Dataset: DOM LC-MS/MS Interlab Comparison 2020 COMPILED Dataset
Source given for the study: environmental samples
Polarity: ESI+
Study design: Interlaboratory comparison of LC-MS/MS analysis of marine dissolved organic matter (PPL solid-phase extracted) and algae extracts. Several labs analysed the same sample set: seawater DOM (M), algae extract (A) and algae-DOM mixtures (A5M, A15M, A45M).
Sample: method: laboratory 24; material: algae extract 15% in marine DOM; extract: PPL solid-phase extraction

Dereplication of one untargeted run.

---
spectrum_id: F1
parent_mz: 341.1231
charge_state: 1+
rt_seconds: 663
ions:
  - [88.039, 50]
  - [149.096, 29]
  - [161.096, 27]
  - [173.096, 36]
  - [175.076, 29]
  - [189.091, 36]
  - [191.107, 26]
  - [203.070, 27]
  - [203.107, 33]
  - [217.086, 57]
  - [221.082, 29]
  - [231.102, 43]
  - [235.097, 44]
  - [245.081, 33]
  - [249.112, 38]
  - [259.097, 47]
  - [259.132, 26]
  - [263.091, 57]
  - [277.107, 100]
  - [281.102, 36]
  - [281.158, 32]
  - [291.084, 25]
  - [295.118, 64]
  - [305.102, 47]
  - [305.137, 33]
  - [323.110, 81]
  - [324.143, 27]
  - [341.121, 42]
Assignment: Ion formula C16H21O8+; adduct and structure open. Confidence 1.00.
Assigned peaks: 149.096 C10H13O+; 161.096 C11H13O+; 173.096 C12H13O+; 175.076 C11H11O2+; 189.091 C12H13O2+; 191.107 C12H15O2+; 203.070 C12H11O3+; 203.107 C13H15O2+; 217.086 C13H13O3+; 221.082 C12H13O4+; 231.102 C14H15O3+; 235.097 C13H15O4+; 245.081 C14H13O4+; 249.112 C14H17O4+; 259.097 C15H15O4+; 263.091 C14H15O5+; 277.107 C15H17O5+; 281.102 C14H17O6+; 295.118 C15H19O6+; 305.102 C16H17O6+; 341.121 precursor

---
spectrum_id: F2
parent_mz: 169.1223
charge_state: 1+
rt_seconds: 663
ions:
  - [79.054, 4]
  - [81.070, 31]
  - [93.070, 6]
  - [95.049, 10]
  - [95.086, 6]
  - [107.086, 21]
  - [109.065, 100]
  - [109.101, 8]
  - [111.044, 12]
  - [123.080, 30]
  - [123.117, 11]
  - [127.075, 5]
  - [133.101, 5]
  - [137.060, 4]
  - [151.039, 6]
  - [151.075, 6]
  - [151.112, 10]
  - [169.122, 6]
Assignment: Ion formula C10H17O2+; adduct and structure open. Confidence 1.00.
Assigned peaks: 79.054 C6H7+; 81.070 C6H9+; 93.070 C7H9+; 95.049 C6H7O+; 95.086 C7H11+; 107.086 C8H11+; 109.065 C7H9O+; 109.101 C8H13+; 111.044 C6H7O2+; 123.080 C8H11O+; 123.117 C9H15+; 127.075 C7H11O2+; 133.101 C10H13+; 151.112 C10H15O+; 169.122 precursor

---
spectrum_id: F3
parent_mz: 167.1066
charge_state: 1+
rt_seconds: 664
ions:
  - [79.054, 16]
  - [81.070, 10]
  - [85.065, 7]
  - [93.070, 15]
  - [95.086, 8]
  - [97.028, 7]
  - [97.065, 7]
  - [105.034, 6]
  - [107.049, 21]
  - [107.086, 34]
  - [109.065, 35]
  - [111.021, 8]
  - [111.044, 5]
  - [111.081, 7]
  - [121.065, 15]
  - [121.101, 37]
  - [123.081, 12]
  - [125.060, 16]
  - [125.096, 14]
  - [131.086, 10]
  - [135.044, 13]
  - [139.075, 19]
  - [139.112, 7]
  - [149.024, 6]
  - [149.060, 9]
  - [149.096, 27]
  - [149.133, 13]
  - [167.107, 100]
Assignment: Ion formula C10H15O2+; adduct and structure open. Confidence 1.00.
Assigned peaks: 79.054 C6H7+; 81.070 C6H9+; 85.065 C5H9O+; 93.070 C7H9+; 95.086 C7H11+; 97.028 C5H5O2+; 97.065 C6H9O+; 105.034 C7H5O+; 107.049 C7H7O+; 107.086 C8H11+; 109.065 C7H9O+; 111.044 C6H7O2+; 111.081 C7H11O+; 121.065 C8H9O+; 121.101 C9H13+; 123.081 C8H11O+; 125.060 C7H9O2+; 125.096 C8H13O+; 131.086 C10H11+; 139.075 C8H11O2+; 139.112 C9H15O+; 149.096 C10H13O+; 167.107 precursor

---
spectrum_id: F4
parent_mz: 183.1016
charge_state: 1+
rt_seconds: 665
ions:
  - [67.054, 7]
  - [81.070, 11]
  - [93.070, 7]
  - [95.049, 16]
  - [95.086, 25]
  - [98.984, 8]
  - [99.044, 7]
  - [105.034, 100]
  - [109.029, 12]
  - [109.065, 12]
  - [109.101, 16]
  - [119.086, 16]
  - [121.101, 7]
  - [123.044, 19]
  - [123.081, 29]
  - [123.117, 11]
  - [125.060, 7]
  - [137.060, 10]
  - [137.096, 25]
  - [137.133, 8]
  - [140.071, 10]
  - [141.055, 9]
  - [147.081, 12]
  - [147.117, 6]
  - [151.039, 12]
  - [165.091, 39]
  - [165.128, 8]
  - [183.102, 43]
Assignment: C10H15O3+; most likely C10H14O3 as [M+H]+. No structure assigned. Confidence 0.79.
Assigned peaks: 67.054 C5H7+; 81.070 C6H9+; 93.070 C7H9+; 95.049 C6H7O+; 95.086 C7H11+; 99.044 C5H7O2+; 105.034 C7H5O+; 109.029 C6H5O2+; 109.065 C7H9O+; 109.101 C8H13+; 119.086 C9H11+; 121.101 C9H13+; 123.044 C7H7O2+; 123.081 C8H11O+; 125.060 C7H9O2+; 137.060 C8H9O2+; 137.096 C9H13O+; 141.055 C7H9O3+; 147.081 C10H11O+; 165.091 C10H13O2+; 183.102 precursor

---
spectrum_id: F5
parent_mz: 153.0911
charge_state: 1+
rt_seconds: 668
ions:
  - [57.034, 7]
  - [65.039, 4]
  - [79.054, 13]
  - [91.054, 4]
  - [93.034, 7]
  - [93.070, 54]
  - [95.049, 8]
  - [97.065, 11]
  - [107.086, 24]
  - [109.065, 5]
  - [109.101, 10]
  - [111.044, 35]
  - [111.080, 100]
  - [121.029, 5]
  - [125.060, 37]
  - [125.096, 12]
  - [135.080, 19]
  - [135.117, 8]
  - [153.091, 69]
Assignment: Ion formula C9H13O2+; adduct and structure open. Confidence 1.00.
Assigned peaks: 57.034 C3H5O+; 65.039 C5H5+; 79.054 C6H7+; 91.054 C7H7+; 93.034 C6H5O+; 93.070 C7H9+; 95.049 C6H7O+; 97.065 C6H9O+; 107.086 C8H11+; 109.065 C7H9O+; 109.101 C8H13+; 111.044 C6H7O2+; 111.080 C7H11O+; 125.060 C7H9O2+; 125.096 C8H13O+; 135.080 C9H11O+; 153.091 precursor

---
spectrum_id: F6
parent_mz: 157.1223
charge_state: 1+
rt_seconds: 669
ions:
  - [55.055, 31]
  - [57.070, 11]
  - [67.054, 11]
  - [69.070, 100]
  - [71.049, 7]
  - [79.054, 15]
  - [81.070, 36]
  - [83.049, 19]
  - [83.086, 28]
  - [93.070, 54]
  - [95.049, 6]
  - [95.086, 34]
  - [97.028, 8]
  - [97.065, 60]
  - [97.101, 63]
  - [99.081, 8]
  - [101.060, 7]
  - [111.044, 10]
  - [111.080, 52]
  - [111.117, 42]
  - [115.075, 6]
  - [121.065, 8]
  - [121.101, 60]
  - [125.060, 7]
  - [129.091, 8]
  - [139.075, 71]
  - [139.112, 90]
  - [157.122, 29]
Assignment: C9H17O2+; most likely C9H16O2 as [M+H]+. No structure assigned. Confidence 0.94.
Possible structures for C9H16O2 [M+H]+ (probability): Hept-trans-2-en-1-yl acetate, CCCCC=CCOC(C)=O 3%; hex-2-en-1-yl propanoate, CCCC=CCOC(=O)CC 3%; Delta-nonalactone, CCCCC1CCCC(=O)O1 3%; Allyl hexanoate, C=CCOC(=O)CCCCC 3%; none of these 88%
Assigned peaks: 55.055 C4H7+; 57.070 C4H9+; 67.054 C5H7+; 69.070 C5H9+; 71.049 C4H7O+; 79.054 C6H7+; 81.070 C6H9+; 83.049 C5H7O+; 83.086 C6H11+; 93.070 C7H9+; 95.049 C6H7O+; 95.086 C7H11+; 97.065 C6H9O+; 97.101 C7H13+; 99.081 C6H11O+; 101.060 C5H9O2+; 111.080 C7H11O+; 111.117 C8H15+; 115.075 C6H11O2+; 121.101 C9H13+; 129.091 C7H13O2+; 139.112 C9H15O+; 157.122 precursor

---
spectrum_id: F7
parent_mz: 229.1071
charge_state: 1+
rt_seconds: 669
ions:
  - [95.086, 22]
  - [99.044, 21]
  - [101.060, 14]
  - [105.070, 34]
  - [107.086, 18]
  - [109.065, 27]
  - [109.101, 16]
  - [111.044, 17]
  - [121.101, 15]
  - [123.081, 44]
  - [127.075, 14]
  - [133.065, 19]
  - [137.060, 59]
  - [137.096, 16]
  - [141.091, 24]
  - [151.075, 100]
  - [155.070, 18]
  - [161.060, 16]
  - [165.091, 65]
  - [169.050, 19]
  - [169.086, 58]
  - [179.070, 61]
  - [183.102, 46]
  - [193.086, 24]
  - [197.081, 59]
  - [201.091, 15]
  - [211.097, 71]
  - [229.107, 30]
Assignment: C11H17O5+; most likely C11H16O5 as [M+H]+. No structure assigned. Confidence 0.98.
Assigned peaks: 95.086 C7H11+; 99.044 C5H7O2+; 101.060 C5H9O2+; 105.070 C8H9+; 107.086 C8H11+; 109.065 C7H9O+; 109.101 C8H13+; 111.044 C6H7O2+; 121.101 C9H13+; 123.081 C8H11O+; 127.075 C7H11O2+; 133.065 C9H9O+; 137.060 C8H9O2+; 137.096 C9H13O+; 141.091 C8H13O2+; 151.075 C9H11O2+; 155.070 C8H11O3+; 161.060 C10H9O2+; 165.091 C10H13O2+; 169.050 C8H9O4+; 169.086 C9H13O3+; 179.070 C10H11O3+; 183.102 C10H15O3+; 193.086 C11H13O3+; 197.081 C10H13O4+; 211.097 C11H15O4+; 229.107 precursor

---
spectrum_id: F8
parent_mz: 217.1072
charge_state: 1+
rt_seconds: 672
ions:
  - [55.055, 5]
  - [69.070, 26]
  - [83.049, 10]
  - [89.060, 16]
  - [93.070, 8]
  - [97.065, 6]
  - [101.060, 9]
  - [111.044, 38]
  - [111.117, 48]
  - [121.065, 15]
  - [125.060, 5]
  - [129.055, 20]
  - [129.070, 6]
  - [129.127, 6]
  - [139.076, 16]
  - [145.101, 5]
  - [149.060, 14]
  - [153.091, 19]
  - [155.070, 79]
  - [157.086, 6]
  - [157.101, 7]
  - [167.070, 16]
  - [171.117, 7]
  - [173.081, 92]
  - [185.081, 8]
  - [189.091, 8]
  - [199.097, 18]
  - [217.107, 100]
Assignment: Best ion formula, uncertain: C10H17O5+. Confidence 0.82.
Assigned peaks: 55.055 C4H7+; 69.070 C5H9+; 83.049 C5H7O+; 89.060 C4H9O2+; 93.070 C7H9+; 97.065 C6H9O+; 101.060 C5H9O2+; 111.044 C6H7O2+; 111.117 C8H15+; 121.065 C8H9O+; 125.060 C7H9O2+; 129.055 C6H9O3+; 129.127 C8H17O+; 139.076 C8H11O2+; 149.060 C9H9O2+; 153.091 C9H13O2+; 155.070 C8H11O3+; 157.086 C8H13O3+; 167.070 C9H11O3+; 173.081 C8H13O4+; 185.081 C9H13O4+; 199.097 C10H15O4+; 217.107 precursor

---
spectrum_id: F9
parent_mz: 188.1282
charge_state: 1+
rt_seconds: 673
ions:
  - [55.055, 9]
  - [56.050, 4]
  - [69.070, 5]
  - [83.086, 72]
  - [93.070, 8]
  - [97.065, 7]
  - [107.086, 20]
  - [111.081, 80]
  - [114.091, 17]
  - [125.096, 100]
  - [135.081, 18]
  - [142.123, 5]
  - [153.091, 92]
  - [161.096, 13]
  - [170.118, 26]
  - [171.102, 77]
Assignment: Ion formula C9H18NO3+; adduct and structure open. Confidence 1.00.
Assigned peaks: 55.055 C4H7+; 69.070 C5H9+; 83.086 C6H11+; 93.070 C7H9+; 97.065 C6H9O+; 107.086 C8H11+; 111.081 C7H11O+; 125.096 C8H13O+; 135.081 C9H11O+; 153.091 C9H13O2+; 170.118 C9H16NO2+; 171.102 C9H15O3+

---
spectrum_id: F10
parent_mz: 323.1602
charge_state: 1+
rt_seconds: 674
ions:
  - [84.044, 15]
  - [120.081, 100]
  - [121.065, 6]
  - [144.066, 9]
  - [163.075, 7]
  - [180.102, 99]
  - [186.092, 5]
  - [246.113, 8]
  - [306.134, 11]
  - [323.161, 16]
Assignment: Ion formula C16H23N2O5+; adduct and structure open. Likely class: Carboxylic acids and derivatives. Confidence 1.00.
Assigned peaks: 84.044 C4H6NO+; 120.081 C8H10N+; 121.065 C8H9O+; 144.066 C6H10NO3+; 163.075 C10H11O2+; 180.102 C10H14NO2+; 186.092 C12H12NO+; 246.113 C14H16NO3+; 306.134 C16H20NO5+; 323.161 precursor

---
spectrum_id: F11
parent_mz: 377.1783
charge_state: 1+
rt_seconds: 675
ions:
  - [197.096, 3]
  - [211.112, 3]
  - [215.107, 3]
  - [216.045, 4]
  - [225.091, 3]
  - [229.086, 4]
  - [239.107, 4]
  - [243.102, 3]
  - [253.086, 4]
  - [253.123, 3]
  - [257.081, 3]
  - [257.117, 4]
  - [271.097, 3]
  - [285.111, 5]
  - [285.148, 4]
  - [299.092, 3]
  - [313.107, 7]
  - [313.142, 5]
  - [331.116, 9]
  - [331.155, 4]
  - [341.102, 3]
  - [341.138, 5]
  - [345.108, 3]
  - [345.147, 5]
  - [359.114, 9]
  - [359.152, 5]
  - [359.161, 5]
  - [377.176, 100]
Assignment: No confident match or formula.

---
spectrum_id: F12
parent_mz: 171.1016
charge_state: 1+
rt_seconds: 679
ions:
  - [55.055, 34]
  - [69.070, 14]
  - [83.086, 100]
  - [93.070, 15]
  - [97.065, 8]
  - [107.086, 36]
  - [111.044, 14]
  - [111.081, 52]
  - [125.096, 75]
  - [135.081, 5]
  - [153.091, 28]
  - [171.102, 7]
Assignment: Ion formula C9H15O3+; adduct and structure open. Likely class: Lactones. Confidence 1.00.
Assigned peaks: 55.055 C4H7+; 69.070 C5H9+; 83.086 C6H11+; 93.070 C7H9+; 97.065 C6H9O+; 107.086 C8H11+; 111.044 C6H7O2+; 111.081 C7H11O+; 125.096 C8H13O+; 135.081 C9H11O+; 153.091 C9H13O2+; 171.102 precursor

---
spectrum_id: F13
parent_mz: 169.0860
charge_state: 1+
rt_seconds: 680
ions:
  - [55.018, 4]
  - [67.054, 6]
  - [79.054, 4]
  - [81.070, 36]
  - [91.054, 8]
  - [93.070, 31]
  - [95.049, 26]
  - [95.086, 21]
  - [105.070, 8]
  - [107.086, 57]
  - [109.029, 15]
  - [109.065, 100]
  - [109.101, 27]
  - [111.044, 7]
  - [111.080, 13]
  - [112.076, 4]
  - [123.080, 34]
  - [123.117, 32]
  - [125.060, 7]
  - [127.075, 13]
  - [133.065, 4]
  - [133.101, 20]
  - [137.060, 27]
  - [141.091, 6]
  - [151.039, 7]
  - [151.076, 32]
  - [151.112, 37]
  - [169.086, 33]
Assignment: Ion formula C9H13O3+; adduct and structure open. Confidence 1.00.
Assigned peaks: 55.018 C3H3O+; 67.054 C5H7+; 79.054 C6H7+; 81.070 C6H9+; 91.054 C7H7+; 93.070 C7H9+; 95.049 C6H7O+; 95.086 C7H11+; 105.070 C8H9+; 107.086 C8H11+; 109.029 C6H5O2+; 109.065 C7H9O+; 111.044 C6H7O2+; 111.080 C7H11O+; 123.080 C8H11O+; 125.060 C7H9O2+; 127.075 C7H11O2+; 133.065 C9H9O+; 137.060 C8H9O2+; 141.091 C8H13O2+; 151.076 C9H11O2+; 169.086 precursor

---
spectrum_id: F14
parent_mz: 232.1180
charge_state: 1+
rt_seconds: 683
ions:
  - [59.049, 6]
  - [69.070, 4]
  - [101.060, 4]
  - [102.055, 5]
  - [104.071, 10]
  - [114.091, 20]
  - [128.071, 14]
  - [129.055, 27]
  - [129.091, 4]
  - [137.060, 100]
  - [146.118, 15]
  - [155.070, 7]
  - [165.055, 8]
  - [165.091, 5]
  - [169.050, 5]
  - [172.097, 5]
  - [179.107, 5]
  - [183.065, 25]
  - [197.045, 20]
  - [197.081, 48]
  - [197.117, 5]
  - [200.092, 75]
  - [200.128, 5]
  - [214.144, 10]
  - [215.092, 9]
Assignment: Ion formula C10H18NO5+; adduct and structure open. Confidence 1.00.
Assigned peaks: 59.049 C3H7O+; 69.070 C5H9+; 101.060 C5H9O2+; 129.055 C6H9O3+; 129.091 C7H13O2+; 137.060 C8H9O2+; 155.070 C8H11O3+; 165.055 C9H9O3+; 169.050 C8H9O4+; 172.097 C8H14NO3+; 183.065 C9H11O4+; 197.081 C10H13O4+; 200.092 C9H14NO4+; 215.092 C10H15O5+

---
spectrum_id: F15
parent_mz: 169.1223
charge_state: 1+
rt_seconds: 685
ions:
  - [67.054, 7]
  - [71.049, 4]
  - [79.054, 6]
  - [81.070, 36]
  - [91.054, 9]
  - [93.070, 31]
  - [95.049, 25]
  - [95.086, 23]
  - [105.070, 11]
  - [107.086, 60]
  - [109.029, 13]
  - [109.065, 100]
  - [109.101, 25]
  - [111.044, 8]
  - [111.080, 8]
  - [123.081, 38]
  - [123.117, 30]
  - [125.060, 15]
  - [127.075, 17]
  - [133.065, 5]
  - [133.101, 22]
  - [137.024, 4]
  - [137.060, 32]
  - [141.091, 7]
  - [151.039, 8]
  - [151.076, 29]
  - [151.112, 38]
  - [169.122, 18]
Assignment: Ion formula C10H17O2+; adduct and structure open. Confidence 1.00.
Assigned peaks: 67.054 C5H7+; 71.049 C4H7O+; 79.054 C6H7+; 81.070 C6H9+; 91.054 C7H7+; 93.070 C7H9+; 95.049 C6H7O+; 95.086 C7H11+; 105.070 C8H9+; 107.086 C8H11+; 109.065 C7H9O+; 109.101 C8H13+; 111.044 C6H7O2+; 111.080 C7H11O+; 123.081 C8H11O+; 123.117 C9H15+; 125.060 C7H9O2+; 127.075 C7H11O2+; 133.101 C10H13+; 141.091 C8H13O2+; 151.112 C10H15O+; 169.122 precursor

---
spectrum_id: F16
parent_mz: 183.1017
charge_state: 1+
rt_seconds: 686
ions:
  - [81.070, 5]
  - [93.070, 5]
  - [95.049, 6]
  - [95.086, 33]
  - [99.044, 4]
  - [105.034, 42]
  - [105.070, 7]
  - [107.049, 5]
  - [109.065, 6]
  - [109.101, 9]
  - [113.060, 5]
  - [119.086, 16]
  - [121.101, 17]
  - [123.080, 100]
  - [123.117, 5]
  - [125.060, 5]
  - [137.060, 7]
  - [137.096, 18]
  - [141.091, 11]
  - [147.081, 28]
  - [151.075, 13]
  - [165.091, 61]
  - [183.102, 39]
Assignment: Ion formula C10H15O3+; adduct and structure open. Confidence 1.00.
Assigned peaks: 81.070 C6H9+; 93.070 C7H9+; 95.049 C6H7O+; 95.086 C7H11+; 99.044 C5H7O2+; 105.034 C7H5O+; 105.070 C8H9+; 107.049 C7H7O+; 109.065 C7H9O+; 109.101 C8H13+; 113.060 C6H9O2+; 119.086 C9H11+; 121.101 C9H13+; 123.080 C8H11O+; 125.060 C7H9O2+; 137.060 C8H9O2+; 137.096 C9H13O+; 141.091 C8H13O2+; 147.081 C10H11O+; 151.075 C9H11O2+; 165.091 C10H13O2+; 183.102 precursor

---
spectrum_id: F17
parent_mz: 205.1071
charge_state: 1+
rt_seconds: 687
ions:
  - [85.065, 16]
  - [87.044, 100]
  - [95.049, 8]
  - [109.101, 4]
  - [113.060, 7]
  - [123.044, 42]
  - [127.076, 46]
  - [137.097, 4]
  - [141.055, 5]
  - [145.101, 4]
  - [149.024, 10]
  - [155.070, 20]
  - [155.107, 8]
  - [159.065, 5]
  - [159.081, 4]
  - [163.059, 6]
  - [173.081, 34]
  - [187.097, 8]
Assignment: C9H17O5+; most likely C9H16O5 as [M+H]+. No structure assigned. Confidence 0.97.
Assigned peaks: 85.065 C5H9O+; 87.044 C4H7O2+; 95.049 C6H7O+; 109.101 C8H13+; 113.060 C6H9O2+; 123.044 C7H7O2+; 127.076 C7H11O2+; 141.055 C7H9O3+; 155.070 C8H11O3+; 159.065 C7H11O4+; 173.081 C8H13O4+; 187.097 C9H15O4+

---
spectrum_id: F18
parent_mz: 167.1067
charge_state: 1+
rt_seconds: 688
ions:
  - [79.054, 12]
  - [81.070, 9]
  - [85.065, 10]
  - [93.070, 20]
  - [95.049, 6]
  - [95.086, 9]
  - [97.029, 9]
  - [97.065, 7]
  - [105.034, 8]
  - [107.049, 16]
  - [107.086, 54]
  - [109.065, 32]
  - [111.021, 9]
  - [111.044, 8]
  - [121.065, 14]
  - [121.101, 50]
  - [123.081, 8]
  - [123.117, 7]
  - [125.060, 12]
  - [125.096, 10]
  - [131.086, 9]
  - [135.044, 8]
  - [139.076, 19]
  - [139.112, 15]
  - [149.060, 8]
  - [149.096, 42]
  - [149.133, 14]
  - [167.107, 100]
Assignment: Ion formula C10H15O2+; adduct and structure open. Possibly formed in the source. Confidence 1.00.
Assigned peaks: 79.054 C6H7+; 81.070 C6H9+; 85.065 C5H9O+; 93.070 C7H9+; 95.049 C6H7O+; 95.086 C7H11+; 97.029 C5H5O2+; 97.065 C6H9O+; 105.034 C7H5O+; 107.049 C7H7O+; 107.086 C8H11+; 109.065 C7H9O+; 111.044 C6H7O2+; 121.065 C8H9O+; 121.101 C9H13+; 123.081 C8H11O+; 123.117 C9H15+; 125.060 C7H9O2+; 125.096 C8H13O+; 131.086 C10H11+; 139.076 C8H11O2+; 139.112 C9H15O+; 149.096 C10H13O+; 167.107 precursor

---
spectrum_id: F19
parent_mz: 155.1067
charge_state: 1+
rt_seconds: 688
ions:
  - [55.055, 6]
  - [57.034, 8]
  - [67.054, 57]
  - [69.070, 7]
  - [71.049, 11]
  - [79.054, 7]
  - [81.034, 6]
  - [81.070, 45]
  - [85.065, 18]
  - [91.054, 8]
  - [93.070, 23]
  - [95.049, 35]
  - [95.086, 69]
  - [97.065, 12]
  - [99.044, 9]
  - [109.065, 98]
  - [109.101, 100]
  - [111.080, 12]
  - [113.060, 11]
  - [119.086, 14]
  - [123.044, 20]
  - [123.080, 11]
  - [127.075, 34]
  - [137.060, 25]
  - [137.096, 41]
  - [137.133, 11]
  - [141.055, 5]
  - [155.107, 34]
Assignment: C9H15O2+; most likely C9H14O2 as [M+H]+. No structure assigned. Confidence 0.82.
Possible structures for C9H14O2 [M+H]+ (probability): 5-pent-1-enyloxolan-2-one, CCCC=CC1CCC(=O)O1 18%; none of these 82%
Assigned peaks: 55.055 C4H7+; 57.034 C3H5O+; 67.054 C5H7+; 69.070 C5H9+; 71.049 C4H7O+; 79.054 C6H7+; 81.034 C5H5O+; 81.070 C6H9+; 85.065 C5H9O+; 91.054 C7H7+; 93.070 C7H9+; 95.049 C6H7O+; 95.086 C7H11+; 97.065 C6H9O+; 99.044 C5H7O2+; 109.065 C7H9O+; 109.101 C8H13+; 111.080 C7H11O+; 113.060 C6H9O2+; 119.086 C9H11+; 123.080 C8H11O+; 127.075 C7H11O2+; 137.096 C9H13O+; 155.107 precursor

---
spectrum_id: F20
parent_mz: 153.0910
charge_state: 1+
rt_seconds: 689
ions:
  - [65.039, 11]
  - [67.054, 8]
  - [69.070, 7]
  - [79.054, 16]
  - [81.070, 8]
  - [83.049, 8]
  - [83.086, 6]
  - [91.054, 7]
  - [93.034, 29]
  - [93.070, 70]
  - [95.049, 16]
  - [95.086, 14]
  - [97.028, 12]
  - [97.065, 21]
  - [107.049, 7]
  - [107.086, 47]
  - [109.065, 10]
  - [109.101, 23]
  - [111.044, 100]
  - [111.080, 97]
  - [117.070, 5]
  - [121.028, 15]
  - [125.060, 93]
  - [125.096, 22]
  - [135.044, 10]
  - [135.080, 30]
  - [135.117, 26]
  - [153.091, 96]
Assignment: Ion formula C9H13O2+; adduct and structure open. Confidence 1.00.
Assigned peaks: 65.039 C5H5+; 67.054 C5H7+; 69.070 C5H9+; 79.054 C6H7+; 81.070 C6H9+; 83.049 C5H7O+; 83.086 C6H11+; 91.054 C7H7+; 93.034 C6H5O+; 93.070 C7H9+; 95.049 C6H7O+; 95.086 C7H11+; 97.028 C5H5O2+; 97.065 C6H9O+; 107.049 C7H7O+; 107.086 C8H11+; 109.065 C7H9O+; 109.101 C8H13+; 111.044 C6H7O2+; 111.080 C7H11O+; 117.070 C9H9+; 125.060 C7H9O2+; 125.096 C8H13O+; 135.080 C9H11O+; 153.091 precursor

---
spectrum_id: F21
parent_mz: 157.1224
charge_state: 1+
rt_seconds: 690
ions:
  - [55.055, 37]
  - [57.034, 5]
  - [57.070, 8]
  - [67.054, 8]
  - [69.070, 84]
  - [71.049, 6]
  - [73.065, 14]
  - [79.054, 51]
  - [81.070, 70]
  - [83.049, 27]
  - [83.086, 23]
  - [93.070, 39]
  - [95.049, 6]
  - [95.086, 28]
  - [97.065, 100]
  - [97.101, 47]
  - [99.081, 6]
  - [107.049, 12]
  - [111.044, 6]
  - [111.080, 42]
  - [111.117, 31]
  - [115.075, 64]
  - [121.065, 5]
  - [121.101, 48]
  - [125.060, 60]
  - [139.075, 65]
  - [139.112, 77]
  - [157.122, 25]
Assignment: C9H17O2+; most likely C9H16O2 as [M+H]+. No structure assigned. Confidence 0.97.
Possible structures for C9H16O2 [M+H]+ (probability): Hept-trans-2-en-1-yl acetate, CCCCC=CCOC(C)=O 25%; Allyl hexanoate, C=CCOC(=O)CCCCC 8%; hex-2-en-1-yl propanoate, CCCC=CCOC(=O)CC 5%; Delta-nonalactone, CCCCC1CCCC(=O)O1 4%; none of these 58%
Assigned peaks: 55.055 C4H7+; 57.034 C3H5O+; 57.070 C4H9+; 67.054 C5H7+; 69.070 C5H9+; 71.049 C4H7O+; 73.065 C4H9O+; 79.054 C6H7+; 81.070 C6H9+; 83.049 C5H7O+; 83.086 C6H11+; 93.070 C7H9+; 95.049 C6H7O+; 95.086 C7H11+; 97.065 C6H9O+; 97.101 C7H13+; 99.081 C6H11O+; 111.080 C7H11O+; 111.117 C8H15+; 115.075 C6H11O2+; 121.101 C9H13+; 139.112 C9H15O+; 157.122 precursor

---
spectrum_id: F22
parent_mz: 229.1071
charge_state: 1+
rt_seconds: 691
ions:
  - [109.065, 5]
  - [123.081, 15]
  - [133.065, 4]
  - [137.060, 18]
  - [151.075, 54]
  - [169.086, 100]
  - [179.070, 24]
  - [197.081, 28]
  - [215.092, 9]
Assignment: Ion formula C11H17O5+; adduct and structure open. Confidence 1.00.
Assigned peaks: 109.065 C7H9O+; 123.081 C8H11O+; 133.065 C9H9O+; 137.060 C8H9O2+; 151.075 C9H11O2+; 169.086 C9H13O3+; 179.070 C10H11O3+; 197.081 C10H13O4+; 215.092 C10H15O5+
